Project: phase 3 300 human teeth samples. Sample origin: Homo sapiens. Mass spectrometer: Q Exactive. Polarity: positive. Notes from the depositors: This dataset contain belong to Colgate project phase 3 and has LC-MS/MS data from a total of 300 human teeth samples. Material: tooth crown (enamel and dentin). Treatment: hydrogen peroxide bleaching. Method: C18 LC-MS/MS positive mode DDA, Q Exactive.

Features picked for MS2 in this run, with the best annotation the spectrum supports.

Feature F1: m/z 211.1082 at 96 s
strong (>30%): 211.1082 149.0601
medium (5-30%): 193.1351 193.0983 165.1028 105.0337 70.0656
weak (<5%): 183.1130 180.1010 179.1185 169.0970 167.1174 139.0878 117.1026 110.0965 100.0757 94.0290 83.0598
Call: Ion C10H15N2O3+, likely [M+H]+ of C10H14N2O3; structure open.
Structure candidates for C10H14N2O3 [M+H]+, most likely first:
  Cyclic-Pro-hyp, O=C1C2CC(O)CN2C(=O)C2CCCN12, p=0.04
  3-methyl-2-(1H-pyrrole-2-carbonylamino)butanoic acid, CC(C)C(NC(=O)c1ccc[nH]1)C(=O)O, p=0.04
  Pelopurin A, O=C1C2CCCN2C(=O)C2(O)CCCN12, p=0.03
  something else, p=0.89
Annotated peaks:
  211.1082: precursor
  193.0983: C10H13N2O2+
  183.1130: C9H15N2O2+
  169.0970: C8H13N2O2+
  167.1174: C9H15N2O+
  165.1028: C9H13N2O+
  149.0601: C9H9O2+
  139.0878: C7H11N2O+
  110.0965: C7H12N+
  105.0337: C7H5O+
  100.0757: C5H10NO+
  94.0290: C5H4NO+
  83.0598: C4H7N2+
  70.0656: C4H8N+

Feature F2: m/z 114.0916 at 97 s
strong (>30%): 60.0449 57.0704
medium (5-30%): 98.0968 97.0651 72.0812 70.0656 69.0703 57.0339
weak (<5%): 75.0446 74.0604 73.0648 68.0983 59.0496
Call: Ion formula C6H12NO+; adduct and structure open. Possibly formed in the source.
Annotated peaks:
  97.0651: C6H9O+
  72.0812: C4H10N+
  70.0656: C4H8N+
  69.0703: C5H9+
  60.0449: C2H6NO+
  57.0704: C4H9+
  57.0339: C3H5O+

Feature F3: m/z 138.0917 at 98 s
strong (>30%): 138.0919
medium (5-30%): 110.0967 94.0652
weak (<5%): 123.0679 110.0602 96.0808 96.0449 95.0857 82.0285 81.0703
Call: Ion formula C8H12NO+; adduct and structure open.
Annotated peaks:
  138.0919: precursor
  110.0967: C7H12N+
  110.0602: C6H8NO+
  96.0808: C6H10N+
  96.0449: C5H6NO+
  95.0857: C7H11+
  94.0652: C6H8N+
  82.0285: C4H4NO+
  81.0703: C6H9+

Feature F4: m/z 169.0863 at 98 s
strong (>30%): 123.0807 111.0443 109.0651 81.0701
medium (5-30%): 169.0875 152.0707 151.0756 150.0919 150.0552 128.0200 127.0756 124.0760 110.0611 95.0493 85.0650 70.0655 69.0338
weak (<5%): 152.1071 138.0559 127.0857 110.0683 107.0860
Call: Level 4: C9H12O3 | [M+H]+.
Annotated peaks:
  169.0875: precursor
  151.0756: C9H11O2+
  127.0756: C7H11O2+
  111.0443: C6H7O2+
  109.0651: C7H9O+
  107.0860: C8H11+
  95.0493: C6H7O+
  85.0650: C5H9O+
  81.0701: C6H9+
  69.0338: C4H5O+

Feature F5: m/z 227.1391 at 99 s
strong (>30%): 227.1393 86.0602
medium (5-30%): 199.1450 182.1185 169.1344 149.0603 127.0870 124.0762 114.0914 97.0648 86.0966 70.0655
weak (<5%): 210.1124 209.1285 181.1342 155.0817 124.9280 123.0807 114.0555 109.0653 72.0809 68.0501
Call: Ion C11H19N2O3+, likely [M+H]+ of C11H18N2O3; structure open.
Annotated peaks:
  227.1393: precursor
  210.1124: C11H16NO3+
  209.1285: C11H17N2O2+
  199.1450: C10H19N2O2+
  182.1185: C10H16NO2+
  181.1342: C10H17N2O+
  169.1344: C9H17N2O+
  155.0817: C7H11N2O2+
  149.0603: C9H9O2+
  127.0870: C6H11N2O+
  124.0762: C7H10NO+
  114.0914: C6H12NO+
  114.0555: C5H8NO2+
  109.0653: C7H9O+
  97.0648: C6H9O+
  86.0966: C5H12N+
  86.0602: C4H8NO+
  72.0809: C4H10N+
  70.0655: C4H8N+
  68.0501: C4H6N+

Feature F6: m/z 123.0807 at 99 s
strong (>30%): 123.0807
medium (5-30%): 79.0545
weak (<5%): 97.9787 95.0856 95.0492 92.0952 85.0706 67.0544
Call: Ion formula C8H11O+; adduct and structure open. Possibly formed in the source.
Annotated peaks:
  95.0856: C7H11+
  95.0492: C6H7O+
  79.0545: C6H7+
  67.0544: C5H7+

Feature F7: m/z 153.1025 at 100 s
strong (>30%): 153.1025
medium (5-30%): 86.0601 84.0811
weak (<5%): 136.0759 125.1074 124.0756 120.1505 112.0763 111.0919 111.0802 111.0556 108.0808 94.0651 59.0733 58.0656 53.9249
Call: Ion formula C8H13N2O+; adduct and structure open.
Annotated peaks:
  153.1025: precursor
  136.0759: C8H10NO+
  125.1074: C7H13N2+
  124.0756: C7H10NO+
  112.0763: C6H10NO+
  111.0919: C6H11N2+
  111.0802: C7H11O+
  111.0556: C5H7N2O+
  108.0808: C7H10N+
  94.0651: C6H8N+
  86.0601: C4H8NO+
  84.0811: C5H10N+
  58.0656: C3H8N+

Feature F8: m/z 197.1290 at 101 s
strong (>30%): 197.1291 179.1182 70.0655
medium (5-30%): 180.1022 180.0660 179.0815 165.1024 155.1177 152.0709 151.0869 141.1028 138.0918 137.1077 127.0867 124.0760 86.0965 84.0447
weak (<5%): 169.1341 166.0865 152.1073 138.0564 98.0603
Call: Ion formula C10H17N2O2+; adduct and structure open.
Annotated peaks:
  197.1291: precursor
  180.1022: C10H14NO2+
  179.1182: C10H15N2O+
  169.1341: C9H17N2O+
  166.0865: C9H12NO2+
  165.1024: C9H13N2O+
  155.1177: C8H15N2O+
  152.1073: C9H14NO+
  152.0709: C8H10NO2+
  151.0869: C8H11N2O+
  141.1028: C7H13N2O+
  138.0918: C8H12NO+
  137.1077: C8H13N2+
  127.0867: C6H11N2O+
  124.0760: C7H10NO+
  98.0603: C5H8NO+
  86.0965: C5H12N+
  84.0447: C4H6NO+
  70.0655: C4H8N+

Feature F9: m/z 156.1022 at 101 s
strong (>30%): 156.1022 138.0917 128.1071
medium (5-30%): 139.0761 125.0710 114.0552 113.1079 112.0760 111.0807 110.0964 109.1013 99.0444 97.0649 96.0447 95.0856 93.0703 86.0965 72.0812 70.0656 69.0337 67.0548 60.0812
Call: Ion formula C8H14NO2+; adduct and structure open.
Annotated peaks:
  156.1022: precursor
  139.0761: C8H11O2+
  138.0917: C8H12NO+
  128.1071: C7H14NO+
  114.0552: C5H8NO2+
  112.0760: C6H10NO+
  111.0807: C7H11O+
  110.0964: C7H12N+
  99.0444: C5H7O2+
  97.0649: C6H9O+
  96.0447: C5H6NO+
  95.0856: C7H11+
  93.0703: C7H9+
  86.0965: C5H12N+
  72.0812: C4H10N+
  70.0656: C4H8N+
  69.0337: C4H5O+
  67.0548: C5H7+
  60.0812: C3H10N+

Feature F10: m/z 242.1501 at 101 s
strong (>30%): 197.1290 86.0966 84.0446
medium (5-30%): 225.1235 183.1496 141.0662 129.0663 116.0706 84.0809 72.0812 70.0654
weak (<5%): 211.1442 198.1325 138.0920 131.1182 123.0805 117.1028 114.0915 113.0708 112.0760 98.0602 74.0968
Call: Ion C11H20N3O3+, likely [M+H]+ of C11H19N3O3; structure open.
Structure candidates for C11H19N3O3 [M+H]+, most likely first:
  CC(C)CC1NC(=O)C(CCC(N)=O)NC1=O, p=0.50
  CC(C)CC(NC(=O)C1CCC(=O)N1)C(N)=O, p=0.14
  something else, p=0.36
Annotated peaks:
  225.1235: C11H17N2O3+
  197.1290: C10H17N2O2+
  183.1496: C10H19N2O+
  141.0662: C6H9N2O2+
  131.1182: C6H15N2O+
  129.0663: C5H9N2O2+
  116.0706: C5H10NO2+
  98.0602: C5H8NO+
  86.0966: C5H12N+
  84.0809: C5H10N+
  84.0446: C4H6NO+
  72.0812: C4H10N+
  70.0654: C4H8N+

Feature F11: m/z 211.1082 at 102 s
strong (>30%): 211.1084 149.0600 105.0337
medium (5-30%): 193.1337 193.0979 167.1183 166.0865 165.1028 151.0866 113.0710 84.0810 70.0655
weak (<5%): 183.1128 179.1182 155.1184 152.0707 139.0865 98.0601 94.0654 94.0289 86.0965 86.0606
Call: Ion C10H15N2O3+, likely [M+H]+ of C10H14N2O3; structure open.
Annotated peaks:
  211.1084: precursor
  193.0979: C10H13N2O2+
  167.1183: C9H15N2O+
  166.0865: C9H12NO2+
  165.1028: C9H13N2O+
  151.0866: C8H11N2O+
  149.0600: C9H9O2+
  113.0710: C5H9N2O+
  105.0337: C7H5O+
  94.0289: C5H4NO+
  86.0965: C5H12N+
  84.0810: C5H10N+
  70.0655: C4H8N+

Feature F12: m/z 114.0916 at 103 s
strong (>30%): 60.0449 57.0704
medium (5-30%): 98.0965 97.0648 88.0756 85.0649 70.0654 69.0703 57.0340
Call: Ion formula C6H12NO+; adduct and structure open.
Annotated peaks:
  97.0648: C6H9O+
  88.0756: C4H10NO+
  85.0649: C5H9O+
  70.0654: C4H8N+
  69.0703: C5H9+
  60.0449: C2H6NO+
  57.0704: C4H9+
  57.0340: C3H5O+

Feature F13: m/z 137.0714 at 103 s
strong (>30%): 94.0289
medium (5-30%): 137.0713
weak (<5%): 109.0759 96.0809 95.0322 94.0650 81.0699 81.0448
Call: Ion formula C7H9N2O+; adduct and structure open.
Annotated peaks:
  137.0713: precursor
  94.0289: C5H4NO+

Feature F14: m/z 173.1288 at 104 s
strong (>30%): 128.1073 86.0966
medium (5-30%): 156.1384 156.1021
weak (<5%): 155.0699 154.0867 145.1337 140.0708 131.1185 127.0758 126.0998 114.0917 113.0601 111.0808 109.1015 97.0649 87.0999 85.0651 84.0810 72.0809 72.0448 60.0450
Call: Ion formula C8H17N2O2+; adduct and structure open. Class: Carboxylic acids and derivatives.
Structure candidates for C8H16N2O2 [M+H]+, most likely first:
  N-(5-formamidopentyl)acetamide, CC(=O)NCCCCCNC=O (in silico), p=0.11
  2-acetamido-4-methylpentanamide, CC(=O)NC(CC(C)C)C(N)=O, p=0.04
  something else, p=0.85
Annotated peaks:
  156.1021: C8H14NO2+
  128.1073: C7H14NO+
  97.0649: C6H9O+
  86.0966: C5H12N+

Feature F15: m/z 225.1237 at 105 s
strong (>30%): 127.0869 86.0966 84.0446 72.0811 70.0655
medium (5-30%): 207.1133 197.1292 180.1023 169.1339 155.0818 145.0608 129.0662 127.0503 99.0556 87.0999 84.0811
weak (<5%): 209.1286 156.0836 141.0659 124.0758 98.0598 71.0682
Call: Ion formula C11H17N2O3+; adduct and structure open.
Annotated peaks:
  207.1133: C11H15N2O2+
  197.1292: C10H17N2O2+
  180.1023: C10H14NO2+
  169.1339: C9H17N2O+
  155.0818: C7H11N2O2+
  145.0608: C5H9N2O3+
  141.0659: C6H9N2O2+
  129.0662: C5H9N2O2+
  127.0869: C6H11N2O+
  127.0503: C5H7N2O2+
  124.0758: C7H10NO+
  99.0556: C4H7N2O+
  98.0598: C5H8NO+
  86.0966: C5H12N+
  84.0811: C5H10N+
  84.0446: C4H6NO+
  72.0811: C4H10N+
  70.0655: C4H8N+

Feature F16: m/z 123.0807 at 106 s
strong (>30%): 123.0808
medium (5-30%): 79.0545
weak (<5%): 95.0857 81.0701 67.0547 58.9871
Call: Ion formula C8H11O+; adduct and structure open. Possibly formed in the source.
Annotated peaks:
  95.0857: C7H11+
  81.0701: C6H9+
  79.0545: C6H7+
  67.0547: C5H7+

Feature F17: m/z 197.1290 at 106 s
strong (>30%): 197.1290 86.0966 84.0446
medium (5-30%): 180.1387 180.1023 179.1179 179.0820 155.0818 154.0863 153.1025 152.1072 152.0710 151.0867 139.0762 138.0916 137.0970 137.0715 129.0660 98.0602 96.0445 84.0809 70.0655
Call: Ion formula C10H17N2O2+; adduct and structure open.
Annotated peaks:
  197.1290: precursor
  180.1023: C10H14NO2+
  179.1179: C10H15N2O+
  155.0818: C7H11N2O2+
  154.0863: C8H12NO2+
  153.1025: C8H13N2O+
  152.1072: C9H14NO+
  152.0710: C8H10NO2+
  151.0867: C8H11N2O+
  139.0762: C8H11O2+
  138.0916: C8H12NO+
  137.0970: C9H13O+
  137.0715: C7H9N2O+
  129.0660: C5H9N2O2+
  98.0602: C5H8NO+
  96.0445: C5H6NO+
  86.0966: C5H12N+
  84.0809: C5H10N+
  84.0446: C4H6NO+
  70.0655: C4H8N+

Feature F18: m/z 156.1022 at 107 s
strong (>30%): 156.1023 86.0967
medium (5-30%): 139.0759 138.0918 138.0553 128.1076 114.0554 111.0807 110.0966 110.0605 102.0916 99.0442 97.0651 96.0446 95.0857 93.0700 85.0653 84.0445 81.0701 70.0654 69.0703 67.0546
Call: Ion formula C8H14NO2+; adduct and structure open.
Annotated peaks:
  156.1023: precursor
  139.0759: C8H11O2+
  138.0918: C8H12NO+
  128.1076: C7H14NO+
  114.0554: C5H8NO2+
  111.0807: C7H11O+
  110.0966: C7H12N+
  110.0605: C6H8NO+
  102.0916: C5H12NO+
  99.0442: C5H7O2+
  97.0651: C6H9O+
  96.0446: C5H6NO+
  95.0857: C7H11+
  93.0700: C7H9+
  86.0967: C5H12N+
  85.0653: C5H9O+
  84.0445: C4H6NO+
  81.0701: C6H9+
  70.0654: C4H8N+
  69.0703: C5H9+
  67.0546: C5H7+

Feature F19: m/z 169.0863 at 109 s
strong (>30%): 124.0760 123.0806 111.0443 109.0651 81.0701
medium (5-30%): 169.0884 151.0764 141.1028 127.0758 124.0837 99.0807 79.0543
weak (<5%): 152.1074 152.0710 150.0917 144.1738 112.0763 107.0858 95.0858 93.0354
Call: Ion formula C9H13O3+; adduct and structure open.
Annotated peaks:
  151.0764: C9H11O2+
  127.0758: C7H11O2+
  111.0443: C6H7O2+
  109.0651: C7H9O+
  107.0858: C8H11+
  99.0807: C6H11O+
  95.0858: C7H11+
  81.0701: C6H9+
  79.0543: C6H7+

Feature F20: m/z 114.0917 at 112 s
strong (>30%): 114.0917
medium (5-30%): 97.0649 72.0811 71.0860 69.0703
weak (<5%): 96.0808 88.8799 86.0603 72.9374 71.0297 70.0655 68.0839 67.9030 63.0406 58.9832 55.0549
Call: Ion formula C6H12NO+; adduct and structure open.
Annotated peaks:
  114.0917: precursor
  97.0649: C6H9O+
  96.0808: C6H10N+
  86.0603: C4H8NO+
  72.0811: C4H10N+
  71.0860: C5H11+
  70.0655: C4H8N+
  69.0703: C5H9+
  55.0549: C4H7+

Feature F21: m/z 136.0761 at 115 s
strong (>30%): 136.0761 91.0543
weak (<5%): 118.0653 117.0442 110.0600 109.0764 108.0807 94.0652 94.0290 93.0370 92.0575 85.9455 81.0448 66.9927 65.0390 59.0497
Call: Ion formula C8H10NO+; adduct and structure open. Class: Benzene and substituted derivatives. Possibly formed in the source.
Annotated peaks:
  136.0761: precursor
  91.0543: C7H7+

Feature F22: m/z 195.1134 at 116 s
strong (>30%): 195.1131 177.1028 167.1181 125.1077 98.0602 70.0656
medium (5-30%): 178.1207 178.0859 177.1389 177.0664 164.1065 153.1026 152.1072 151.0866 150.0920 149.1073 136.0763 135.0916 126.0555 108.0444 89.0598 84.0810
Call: Ion formula C10H15N2O2+; adduct and structure open.
Annotated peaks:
  195.1131: precursor
  178.0859: C10H12NO2+
  177.1028: C10H13N2O+
  167.1181: C9H15N2O+
  153.1026: C8H13N2O+
  152.1072: C9H14NO+
  151.0866: C8H11N2O+
  150.0920: C9H12NO+
  149.1073: C9H13N2+
  136.0763: C8H10NO+
  135.0916: C8H11N2+
  126.0555: C6H8NO2+
  125.1077: C7H13N2+
  108.0444: C6H6NO+
  98.0602: C5H8NO+
  84.0810: C5H10N+
  70.0656: C4H8N+

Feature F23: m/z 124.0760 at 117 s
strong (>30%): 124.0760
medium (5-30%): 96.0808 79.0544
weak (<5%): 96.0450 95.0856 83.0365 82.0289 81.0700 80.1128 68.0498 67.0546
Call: Ion formula C7H10NO+; adduct and structure open.
Annotated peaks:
  124.0760: precursor
  96.0808: C6H10N+
  96.0450: C5H6NO+
  82.0289: C4H4NO+
  81.0700: C6H9+
  79.0544: C6H7+
  68.0498: C4H6N+
  67.0546: C5H7+

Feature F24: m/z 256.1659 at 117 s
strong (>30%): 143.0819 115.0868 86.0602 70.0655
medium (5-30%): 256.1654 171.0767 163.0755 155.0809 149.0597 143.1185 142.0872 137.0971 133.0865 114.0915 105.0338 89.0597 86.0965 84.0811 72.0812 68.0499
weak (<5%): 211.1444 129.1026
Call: Ion formula probably C12H22N3O3+. Class: Carboxylic acids and derivatives.
Annotated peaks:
  256.1654: precursor
  211.1444: C11H19N2O2+
  171.0767: C7H11N2O3+
  163.0755: C10H11O2+
  155.0809: C7H11N2O2+
  149.0597: C9H9O2+
  143.1185: C7H15N2O+
  143.0819: C6H11N2O2+
  142.0872: C7H12NO2+
  137.0971: C9H13O+
  129.1026: C6H13N2O+
  115.0868: C5H11N2O+
  114.0915: C6H12NO+
  105.0338: C7H5O+
  86.0965: C5H12N+
  86.0602: C4H8NO+
  84.0811: C5H10N+
  72.0812: C4H10N+
  70.0655: C4H8N+
  68.0499: C4H6N+

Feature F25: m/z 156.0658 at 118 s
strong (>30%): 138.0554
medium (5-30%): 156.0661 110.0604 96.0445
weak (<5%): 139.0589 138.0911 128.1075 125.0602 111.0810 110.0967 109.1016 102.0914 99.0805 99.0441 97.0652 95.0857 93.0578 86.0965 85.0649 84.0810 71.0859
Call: Ion C7H10NO3+, likely [M+H]+ of C7H9NO3; structure open.
Structure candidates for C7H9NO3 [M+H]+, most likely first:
  3-(5-oxo-1,2-dihydropyrrol-4-yl)propanoic acid, O=C(O)CCC1=CCNC1=O, p=0.21
  3-(5-methyl-1,3-oxazol-4-yl)propanoic acid, Cc1ocnc1CCC(=O)O, p=0.05
  something else, p=0.74
Annotated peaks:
  156.0661: precursor
  138.0554: C7H8NO2+
  110.0604: C6H8NO+
  97.0652: C6H9O+
  96.0445: C5H6NO+
